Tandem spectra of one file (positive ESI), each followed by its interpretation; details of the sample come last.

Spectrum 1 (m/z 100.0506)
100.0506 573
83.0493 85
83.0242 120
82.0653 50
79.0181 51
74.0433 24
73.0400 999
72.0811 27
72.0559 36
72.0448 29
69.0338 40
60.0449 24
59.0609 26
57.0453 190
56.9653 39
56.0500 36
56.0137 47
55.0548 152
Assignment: C3H6N3O+; most likely C3H5N3O as [M+H]+. No structure assigned. Confidence 0.98. tR 1.1 min.
Possible structures for C3H5N3O [M+H]+ (probability): cyanomethylurea, N#CCNC(N)=O 13%; 5-amino-1H-imidazol-4-ol, Nc1[nH]cnc1O 7%; N=C1OC(=N)C1N (in silico) 6%; 4-amino-1,3-dihydroimidazol-2-one, Nc1c[nH]c(=O)[nH]1 5%; 2,5-dihydro-1H-1,3,5-triazin-6-one, O=C1NC=NCN1 5%; something else 64%

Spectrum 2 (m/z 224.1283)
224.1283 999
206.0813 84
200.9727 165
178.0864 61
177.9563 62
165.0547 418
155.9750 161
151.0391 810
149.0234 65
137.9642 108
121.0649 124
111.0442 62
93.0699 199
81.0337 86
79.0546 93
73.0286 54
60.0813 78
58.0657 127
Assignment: Composition C12H18NO3+; not identified further. Confidence 0.99. tR 1.0 min.

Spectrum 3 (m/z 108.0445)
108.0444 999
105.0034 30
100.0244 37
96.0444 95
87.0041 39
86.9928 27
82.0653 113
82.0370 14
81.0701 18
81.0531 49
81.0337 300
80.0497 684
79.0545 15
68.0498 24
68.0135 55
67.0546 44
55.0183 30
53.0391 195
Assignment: Composition C6H6NO+; not identified further. Confidence 0.99. tR 1.1 min.
Possible structures (probability): 3-amino-4-hydroxycyclohexa-2,5-dien-1-one, NC1=CC(=O)C=CC1O as [M+H-H2O]+ 18%; Pyridine-3-carbaldehyde, O=Cc1cccnc1 as [M+H]+ 5%; something else 77%

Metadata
Organism or sample type: Homo sapiens
Acquired on: Q Exactive
Sample: material: human milk
Keywords: Human milk, Breastmilk
